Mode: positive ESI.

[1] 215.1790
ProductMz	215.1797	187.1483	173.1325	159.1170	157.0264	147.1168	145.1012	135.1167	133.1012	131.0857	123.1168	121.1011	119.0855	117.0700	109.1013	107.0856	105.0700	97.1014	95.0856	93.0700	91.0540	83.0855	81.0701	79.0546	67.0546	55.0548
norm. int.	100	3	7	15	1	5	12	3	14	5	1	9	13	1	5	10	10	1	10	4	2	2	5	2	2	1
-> Composition C16H23+; not identified further. Observed at 344 s.
Peak assignments: m/z 215.1797 C16H23+ (precursor); m/z 187.1483 C14H19+ (loss of C2H4); m/z 173.1325 C13H17+ (loss of C3H6); m/z 159.1170 C12H15+ (loss of C4H8); m/z 147.1168 C11H15+ (loss of C5H8); m/z 145.1012 C11H13+ (loss of C5H10); m/z 135.1167 C10H15+ (loss of C6H8); m/z 133.1012 C10H13+ (loss of C6H10); m/z 131.0857 C10H11+ (loss of C6H12); m/z 123.1168 C9H15+ (loss of C7H8); m/z 121.1011 C9H13+ (loss of C7H10); m/z 119.0855 C9H11+ (loss of C7H12); m/z 117.0700 C9H9+ (loss of C7H14); m/z 109.1013 C8H13+; m/z 107.0856 C8H11+; m/z 105.0700 C8H9+; m/z 97.1014 C7H13+; m/z 95.0856 C7H11+; m/z 93.0700 C7H9+; m/z 91.0540 C7H7+; m/z 83.0855 C6H11+; m/z 81.0701 C6H9+; m/z 79.0546 C6H7+; m/z 67.0546 C5H7+; m/z 55.0548 C4H7+

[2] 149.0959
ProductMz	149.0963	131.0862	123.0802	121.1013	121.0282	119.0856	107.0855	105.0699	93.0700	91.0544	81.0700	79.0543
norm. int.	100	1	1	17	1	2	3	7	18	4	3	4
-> Composition C10H13O+; not identified further. Observed at 321 s.
Peak assignments: m/z 149.0963 C10H13O+ (precursor); m/z 131.0862 C10H11+ (loss of H2O); m/z 123.0802 C8H11O+ (loss of C2H2); m/z 121.1013 C9H13+ (loss of CO); m/z 119.0856 C9H11+ (loss of CH2O); m/z 107.0855 C8H11+ (loss of C2H2O); m/z 105.0699 C8H9+ (loss of C2H4O); m/z 93.0700 C7H9+ (loss of C3H4O); m/z 91.0544 C7H7+ (loss of C3H6O); m/z 81.0700 C6H9+ (loss of C4H4O); m/z 79.0543 C6H7+ (loss of C4H6O)

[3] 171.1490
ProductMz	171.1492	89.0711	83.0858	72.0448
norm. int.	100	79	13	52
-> Likely formula C9H18N2O ([M+H]+, ion C9H19N2O+). Observed at 674 s.
Candidates for C9H18N2O [M+H]+, with the chance of each: 0.28 3-Cyclohexyl-1,1-dimethylurea, CN(C)C(=O)NC1CCCCC1; 0.72 none of these
Peak assignments: m/z 171.1492 C9H19N2O+ (precursor); m/z 89.0711 C3H9N2O+ (loss of C6H10); m/z 83.0858 C6H11+ (loss of C3H8N2O); m/z 72.0448 C3H6NO+ (loss of C6H13N)

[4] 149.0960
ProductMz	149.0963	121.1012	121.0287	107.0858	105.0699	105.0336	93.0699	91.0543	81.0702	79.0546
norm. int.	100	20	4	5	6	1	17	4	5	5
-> Composition C10H13O+; not identified further. Observed at 417 s.
Peak assignments: m/z 149.0963 C10H13O+ (precursor); m/z 121.1012 C9H13+ (loss of CO); m/z 107.0858 C8H11+ (loss of C2H2O); m/z 105.0699 C8H9+ (loss of C2H4O); m/z 105.0336 C7H5O+ (loss of C3H8); m/z 93.0699 C7H9+ (loss of C3H4O); m/z 91.0543 C7H7+ (loss of C3H6O); m/z 81.0702 C6H9+ (loss of C4H4O); m/z 79.0546 C6H7+ (loss of C4H6O)

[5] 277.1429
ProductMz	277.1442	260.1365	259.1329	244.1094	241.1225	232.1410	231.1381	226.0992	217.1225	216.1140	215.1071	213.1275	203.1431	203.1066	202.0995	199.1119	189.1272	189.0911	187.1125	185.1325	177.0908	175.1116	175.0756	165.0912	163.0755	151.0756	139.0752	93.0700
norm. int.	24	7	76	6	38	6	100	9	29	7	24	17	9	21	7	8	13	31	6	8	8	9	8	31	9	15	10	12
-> Likely formula C16H20O4 ([M+H]+, ion C16H21O4+). Observed at 249 s.
Candidates, with the chance of each: 0.21 CC1=C(C)C(=O)C(CCC2(C)CCC(=O)O2)=C(C)C1=O as [M+H]+; 0.16 CC(=CCC1=C(C)C(=O)C(C)=C(C)C1=O)CCC(=O)O as [M+H]+; 0.07 Tocopheronic acid, CC1=C(C)C(=O)C(CCC(C)(O)CCC(=O)O)=C(C)C1=O as [M+H-H2O]+; 0.56 none of these
Peak assignments: m/z 277.1442 C16H21O4+ (precursor); m/z 259.1329 C16H19O3+ (loss of H2O); m/z 241.1225 C16H17O2+ (loss of 2 H2O); m/z 231.1381 C15H19O2+ (loss of CH2O2); m/z 217.1225 C14H17O2+ (loss of C2H4O2); m/z 215.1071 C14H15O2+ (loss of C2H6O2); m/z 213.1275 C15H17O+ (loss of CH2O2 + H2O); m/z 203.1431 C14H19O+ (loss of C2H2O3); m/z 203.1066 C13H15O2+ (loss of C3H6O2); m/z 199.1119 C14H15O+ (loss of C2H6O3); m/z 189.1272 C13H17O+ (loss of C3H4O3); m/z 189.0911 C12H13O2+ (loss of C4H8O2); m/z 187.1125 C13H15O+ (loss of C3H6O3); m/z 185.1325 C14H17+ (loss of C2H4O4); m/z 177.0908 C11H13O2+; m/z 175.1116 C12H15O+; m/z 175.0756 C11H11O2+; m/z 165.0912 C10H13O2+; m/z 163.0755 C10H11O2+; m/z 151.0756 C9H11O2+; m/z 139.0752 C8H11O2+; m/z 93.0700 C7H9+

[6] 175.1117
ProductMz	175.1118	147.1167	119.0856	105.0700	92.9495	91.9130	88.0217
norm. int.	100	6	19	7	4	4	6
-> Composition C12H15O+; not identified further. Observed at 368 s.
Candidates for C12H14O [M+H]+, with the chance of each: 0.17 9-methyltricyclo[5.2.2.02,6]undeca-5,10-dien-8-one, CC1C(=O)C2C=CC1C1CCC=C21; 0.06 6,8-dimethyl-3,4-dihydro-1H-naphthalen-2-one, Cc1cc(C)c2c(c1)CCC(=O)C2; 0.06 1-methyl-5,6,7,8-tetrahydronaphthalene-2-carbaldehyde, Cc1c(C=O)ccc2c1CCCC2; 0.05 7,8-dimethyl-3,4-dihydro-1H-naphthalen-2-one, Cc1ccc2c(c1C)CC(=O)CC2; 0.04 5,8-dimethyl-3,4-dihydro-1H-naphthalen-2-one, Cc1ccc(C)c2c1CCC(=O)C2; 0.62 none of these
Peak assignments: m/z 175.1118 C12H15O+ (precursor); m/z 147.1167 C11H15+ (loss of CO); m/z 119.0856 C9H11+ (loss of C3H4O); m/z 105.0700 C8H9+ (loss of C4H6O)

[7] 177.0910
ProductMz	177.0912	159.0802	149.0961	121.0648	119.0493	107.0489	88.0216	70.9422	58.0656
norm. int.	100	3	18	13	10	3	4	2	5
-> Composition C11H13O2+; not identified further. Observed at 476 s.
Peak assignments: m/z 177.0912 C11H13O2+ (precursor); m/z 159.0802 C11H11O+ (loss of H2O); m/z 149.0961 C10H13O+ (loss of CO); m/z 121.0648 C8H9O+ (loss of C3H4O); m/z 119.0493 C8H7O+ (loss of C3H6O); m/z 107.0489 C7H7O+ (loss of C4H6O)

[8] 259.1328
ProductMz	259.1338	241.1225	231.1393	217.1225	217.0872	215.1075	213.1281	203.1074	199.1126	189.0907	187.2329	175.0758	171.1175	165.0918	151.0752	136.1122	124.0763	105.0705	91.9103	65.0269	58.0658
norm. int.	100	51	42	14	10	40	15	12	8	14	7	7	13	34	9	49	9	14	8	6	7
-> Composition C16H19O3+; not identified further. Observed at 302 s.
Candidates for C16H20O4 [M+H-H2O]+, with the chance of each: 0.22 CC(=CCC1=C(C)C(=O)C(C)=C(C)C1=O)CCC(=O)O; 0.14 Cc1c(C)c(O)c(C=CC2(C)CCC(=O)O2)c(C)c1O; 0.64 none of these
Peak assignments: m/z 259.1338 C16H19O3+ (precursor); m/z 241.1225 C16H17O2+ (loss of H2O); m/z 217.1225 C14H17O2+ (loss of C2H2O); m/z 215.1075 C14H15O2+ (loss of C2H4O); m/z 213.1281 C15H17O+ (loss of CH2O2); m/z 203.1074 C13H15O2+ (loss of C3H4O); m/z 199.1126 C14H15O+ (loss of C2H4O2); m/z 189.0907 C12H13O2+ (loss of C4H6O); m/z 175.0758 C11H11O2+ (loss of C5H8O); m/z 171.1175 C13H15+ (loss of C3H4O3); m/z 165.0918 C10H13O2+ (loss of C6H6O); m/z 151.0752 C9H11O2+; m/z 105.0705 C8H9+

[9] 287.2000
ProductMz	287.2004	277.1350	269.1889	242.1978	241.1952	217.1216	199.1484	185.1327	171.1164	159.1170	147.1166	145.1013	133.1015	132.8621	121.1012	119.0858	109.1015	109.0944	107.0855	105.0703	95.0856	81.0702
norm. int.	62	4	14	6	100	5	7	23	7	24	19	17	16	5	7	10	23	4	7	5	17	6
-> Composition C19H27O2+; not identified further. Observed at 354 s.
Peak assignments: m/z 287.2004 C19H27O2+ (precursor); m/z 241.1952 C18H25+ (loss of CH2O2); m/z 217.1216 C14H17O2+ (loss of C5H10); m/z 199.1484 C15H19+ (loss of C4H8O2); m/z 185.1327 C14H17+; m/z 171.1164 C13H15+; m/z 159.1170 C12H15+; m/z 147.1166 C11H15+; m/z 145.1013 C11H13+; m/z 133.1015 C10H13+; m/z 121.1012 C9H13+; m/z 119.0858 C9H11+; m/z 109.1015 C8H13+; m/z 107.0855 C8H11+; m/z 105.0703 C8H9+; m/z 95.0856 C7H11+; m/z 81.0702 C6H9+

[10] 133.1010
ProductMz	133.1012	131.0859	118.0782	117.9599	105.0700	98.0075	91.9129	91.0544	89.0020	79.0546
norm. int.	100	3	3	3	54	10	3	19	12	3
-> Composition C10H13+; not identified further. Observed at 350 s.
Peak assignments: m/z 133.1012 C10H13+ (precursor); m/z 105.0700 C8H9+ (loss of C2H4); m/z 91.0544 C7H7+ (loss of C3H6); m/z 79.0546 C6H7+ (loss of C4H6)

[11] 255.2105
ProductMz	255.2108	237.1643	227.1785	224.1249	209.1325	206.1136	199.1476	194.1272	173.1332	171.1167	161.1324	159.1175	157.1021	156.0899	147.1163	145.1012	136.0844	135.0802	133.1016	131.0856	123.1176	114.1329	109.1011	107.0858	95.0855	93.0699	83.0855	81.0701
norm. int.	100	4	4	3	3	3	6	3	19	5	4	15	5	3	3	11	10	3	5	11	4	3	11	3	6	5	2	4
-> Composition C19H27+; not identified further. Observed at 270 s.
Candidates, with the chance of each: 0.06 CC12C=CCC=C1CCC1C2=CCC2(C)CCCC12 as [M+H]+; 0.05 CC(C=CC1=C(C)CCCC1(C)C)=CC=CC=CCO as [M+H-H2O]+; 0.89 none of these
Peak assignments: m/z 255.2108 C19H27+ (precursor); m/z 199.1476 C15H19+ (loss of C4H8); m/z 173.1332 C13H17+ (loss of C6H10); m/z 171.1167 C13H15+ (loss of C6H12); m/z 161.1324 C12H17+ (loss of C7H10); m/z 159.1175 C12H15+ (loss of C7H12); m/z 157.1021 C12H13+ (loss of C7H14); m/z 147.1163 C11H15+; m/z 145.1012 C11H13+; m/z 133.1016 C10H13+; m/z 131.0856 C10H11+; m/z 123.1176 C9H15+; m/z 109.1011 C8H13+; m/z 107.0858 C8H11+; m/z 95.0855 C7H11+; m/z 93.0699 C7H9+; m/z 83.0855 C6H11+; m/z 81.0701 C6H9+

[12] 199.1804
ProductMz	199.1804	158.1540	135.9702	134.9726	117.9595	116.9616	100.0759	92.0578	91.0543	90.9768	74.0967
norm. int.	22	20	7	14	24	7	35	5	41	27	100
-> Likely formula C11H22N2O ([M+H]+, ion C11H23N2O+). Likely class: Organic carbonic acids and derivatives. Observed at 372 s.
Candidates for C11H22N2O [M+H]+, with the chance of each: 0.38 3-cyclohexyl-1,1-diethylurea, CCN(CC)C(=O)NC1CCCCC1; 0.62 none of these
Peak assignments: m/z 199.1804 C11H23N2O+ (precursor); m/z 158.1540 C9H20NO+ (loss of C2H3N); m/z 100.0759 C5H10NO+ (loss of C6H13N); m/z 91.0543 C7H7+; m/z 74.0967 C4H12N+

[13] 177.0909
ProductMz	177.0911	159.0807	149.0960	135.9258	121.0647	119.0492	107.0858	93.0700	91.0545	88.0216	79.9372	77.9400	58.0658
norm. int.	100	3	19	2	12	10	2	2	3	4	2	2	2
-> Composition C11H13O2+; not identified further. Observed at 426 s.
Peak assignments: m/z 177.0911 C11H13O2+ (precursor); m/z 159.0807 C11H11O+ (loss of H2O); m/z 149.0960 C10H13O+ (loss of CO); m/z 121.0647 C8H9O+ (loss of C3H4O); m/z 119.0492 C8H7O+ (loss of C3H6O); m/z 107.0858 C8H11+ (loss of C3H2O2); m/z 93.0700 C7H9+ (loss of C4H4O2); m/z 91.0545 C7H7+ (loss of C4H6O2)

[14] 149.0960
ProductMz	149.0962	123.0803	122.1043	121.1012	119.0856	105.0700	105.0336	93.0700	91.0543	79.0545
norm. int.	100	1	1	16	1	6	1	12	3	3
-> Composition C10H13O+; not identified further. Observed at 351 s.
Peak assignments: m/z 149.0962 C10H13O+ (precursor); m/z 123.0803 C8H11O+ (loss of C2H2); m/z 121.1012 C9H13+ (loss of CO); m/z 119.0856 C9H11+ (loss of CH2O); m/z 105.0700 C8H9+ (loss of C2H4O); m/z 105.0336 C7H5O+ (loss of C3H8); m/z 93.0700 C7H9+ (loss of C3H4O); m/z 91.0543 C7H7+ (loss of C3H6O); m/z 79.0545 C6H7+ (loss of C4H6O)

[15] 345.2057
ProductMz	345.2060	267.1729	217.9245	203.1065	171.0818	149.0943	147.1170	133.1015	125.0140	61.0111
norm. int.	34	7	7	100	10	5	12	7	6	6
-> Likely formula C21H28O4 ([M+H]+, ion C21H29O4+). Likely class: Prenol lipids. Observed at 324 s.
Candidates for C21H28O4 [M+H]+, with the chance of each: 0.38 Methyl 15-hydroxy-7-oxodehydroabietate, COC(=O)C1(C)CCCC2(C)c3ccc(C(C)(C)O)cc3C(=O)CC12; 0.27 COC(=O)C1(C)CCCC2(C)c3cc(OC)c(C(C)=O)cc3CCC12; 0.05 COC(=O)C1(C)CCCC2(C)c3cc(O)c(C(C)C)cc3C(=O)CC12; 0.30 none of these
Peak assignments: m/z 345.2060 C21H29O4+ (precursor); m/z 203.1065 C13H15O2+; m/z 147.1170 C11H15+; m/z 133.1015 C10H13+

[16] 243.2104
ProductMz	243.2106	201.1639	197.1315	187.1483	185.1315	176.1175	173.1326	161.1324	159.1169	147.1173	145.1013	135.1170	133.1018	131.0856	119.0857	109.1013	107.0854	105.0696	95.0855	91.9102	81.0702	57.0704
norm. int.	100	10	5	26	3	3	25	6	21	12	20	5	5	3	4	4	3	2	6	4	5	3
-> Composition C18H27+; not identified further. Observed at 378 s.
Candidates for C18H28O [M+H-H2O]+, with the chance of each: 0.04 CCC=CCC=CCC=CC=CC(O)CC=CCC (in silico); 0.03 CCC=CCC=CC=CC(O)CC=CCC=CCC (in silico); 0.03 CCC=CCC=CCC=CCC=CC=CC(O)CC (in silico); 0.90 none of these
Peak assignments: m/z 243.2106 C18H27+ (precursor); m/z 201.1639 C15H21+ (loss of C3H6); m/z 187.1483 C14H19+ (loss of C4H8); m/z 173.1326 C13H17+ (loss of C5H10); m/z 161.1324 C12H17+ (loss of C6H10); m/z 159.1169 C12H15+ (loss of C6H12); m/z 147.1173 C11H15+ (loss of C7H12); m/z 145.1013 C11H13+ (loss of C7H14); m/z 135.1170 C10H15+; m/z 133.1018 C10H13+; m/z 131.0856 C10H11+; m/z 119.0857 C9H11+; m/z 109.1013 C8H13+; m/z 107.0854 C8H11+; m/z 105.0696 C8H9+; m/z 95.0855 C7H11+; m/z 81.0702 C6H9+; m/z 57.0704 C4H9+

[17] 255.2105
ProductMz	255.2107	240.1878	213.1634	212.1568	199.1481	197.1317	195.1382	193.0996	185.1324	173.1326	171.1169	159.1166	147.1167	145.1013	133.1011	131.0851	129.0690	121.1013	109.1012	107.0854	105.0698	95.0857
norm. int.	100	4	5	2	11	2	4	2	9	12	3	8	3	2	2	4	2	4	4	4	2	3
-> Composition C19H27+; not identified further. Observed at 334 s.
Peak assignments: m/z 255.2107 C19H27+ (precursor); m/z 240.1878 C18H24+•; m/z 213.1634 C16H21+ (loss of C3H6); m/z 212.1568 C16H20+•; m/z 199.1481 C15H19+ (loss of C4H8); m/z 197.1317 C15H17+ (loss of C4H10); m/z 185.1324 C14H17+ (loss of C5H10); m/z 173.1326 C13H17+ (loss of C6H10); m/z 171.1169 C13H15+ (loss of C6H12); m/z 159.1166 C12H15+ (loss of C7H12); m/z 147.1167 C11H15+; m/z 145.1013 C11H13+; m/z 133.1011 C10H13+; m/z 131.0851 C10H11+; m/z 129.0690 C10H9+; m/z 121.1013 C9H13+; m/z 109.1012 C8H13+; m/z 107.0854 C8H11+; m/z 105.0698 C8H9+; m/z 95.0857 C7H11+

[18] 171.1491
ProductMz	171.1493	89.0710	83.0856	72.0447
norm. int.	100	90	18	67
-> Likely formula C9H18N2O ([M+H]+, ion C9H19N2O+). Observed at 614 s.
Candidates for C9H18N2O [M+H]+, with the chance of each: 0.28 3-Cyclohexyl-1,1-dimethylurea, CN(C)C(=O)NC1CCCCC1; 0.72 none of these
Peak assignments: m/z 171.1493 C9H19N2O+ (precursor); m/z 89.0710 C3H9N2O+ (loss of C6H10); m/z 83.0856 C6H11+ (loss of C3H8N2O); m/z 72.0447 C3H6NO+ (loss of C6H13N)

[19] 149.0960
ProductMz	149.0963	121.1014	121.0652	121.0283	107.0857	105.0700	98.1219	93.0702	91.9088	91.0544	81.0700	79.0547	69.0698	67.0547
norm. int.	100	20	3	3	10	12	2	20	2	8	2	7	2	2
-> Composition C10H13O+; not identified further. Observed at 288 s.
Peak assignments: m/z 149.0963 C10H13O+ (precursor); m/z 121.1014 C9H13+ (loss of CO); m/z 121.0652 C8H9O+ (loss of C2H4); m/z 107.0857 C8H11+ (loss of C2H2O); m/z 105.0700 C8H9+ (loss of C2H4O); m/z 93.0702 C7H9+ (loss of C3H4O); m/z 91.0544 C7H7+ (loss of C3H6O); m/z 81.0700 C6H9+ (loss of C4H4O); m/z 79.0547 C6H7+ (loss of C4H6O); m/z 69.0698 C5H9+ (loss of C5H4O); m/z 67.0547 C5H7+ (loss of C5H6O)

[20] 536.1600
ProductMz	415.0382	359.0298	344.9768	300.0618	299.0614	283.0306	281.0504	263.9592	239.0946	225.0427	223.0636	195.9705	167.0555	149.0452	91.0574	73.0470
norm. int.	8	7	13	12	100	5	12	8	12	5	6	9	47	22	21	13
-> No annotation. Observed at 598 s.

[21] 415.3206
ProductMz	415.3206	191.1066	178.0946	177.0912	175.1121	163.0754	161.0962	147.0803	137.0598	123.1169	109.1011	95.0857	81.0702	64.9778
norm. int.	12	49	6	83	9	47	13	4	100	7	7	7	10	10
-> Composition C27H43O3+; not identified further. Likely class: Prenol lipids. Observed at 478 s.
Peak assignments: m/z 415.3206 C27H43O3+ (precursor); m/z 191.1066 C12H15O2+; m/z 177.0912 C11H13O2+; m/z 175.1121 C12H15O+; m/z 163.0754 C10H11O2+; m/z 161.0962 C11H13O+; m/z 147.0803 C10H11O+; m/z 137.0598 C8H9O2+; m/z 123.1169 C9H15+; m/z 109.1011 C8H13+; m/z 95.0857 C7H11+; m/z 81.0702 C6H9+

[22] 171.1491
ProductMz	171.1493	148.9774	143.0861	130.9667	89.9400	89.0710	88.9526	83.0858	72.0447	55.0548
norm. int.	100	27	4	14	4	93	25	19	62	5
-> Composition C9H19N2O+; not identified further. Observed at 380 s.
Candidates for C9H18N2O [M+H]+, with the chance of each: 0.37 3-Cyclohexyl-1,1-dimethylurea, CN(C)C(=O)NC1CCCCC1; 0.63 none of these
Peak assignments: m/z 171.1493 C9H19N2O+ (precursor); m/z 89.0710 C3H9N2O+ (loss of C6H10); m/z 83.0858 C6H11+ (loss of C3H8N2O); m/z 72.0447 C3H6NO+ (loss of C6H13N); m/z 55.0548 C4H7+

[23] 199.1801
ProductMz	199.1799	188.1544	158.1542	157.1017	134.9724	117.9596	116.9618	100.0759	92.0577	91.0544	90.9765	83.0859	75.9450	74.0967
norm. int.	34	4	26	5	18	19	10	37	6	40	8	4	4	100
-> Likely formula C11H22N2O ([M+H]+, ion C11H23N2O+). Likely class: Organic carbonic acids and derivatives. Observed at 339 s.
Candidates for C11H22N2O [M+H]+, with the chance of each: 0.38 3-cyclohexyl-1,1-diethylurea, CCN(CC)C(=O)NC1CCCCC1; 0.62 none of these
Peak assignments: m/z 199.1799 C11H23N2O+ (precursor); m/z 158.1542 C9H20NO+ (loss of C2H3N); m/z 100.0759 C5H10NO+ (loss of C6H13N); m/z 91.0544 C7H7+; m/z 83.0859 C6H11+; m/z 74.0967 C4H12N+

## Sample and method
Organism: Rattus norvegicus
MS platform: Q Exactive
Preparation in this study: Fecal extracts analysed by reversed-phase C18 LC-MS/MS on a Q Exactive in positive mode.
Material: feces
Treatment: control diet
Setting: normal light-dark cycle
Dataset: ONR Primary - Rat - fecal
Keywords: ONR, Stool, metabolomics, sleep, GNPS
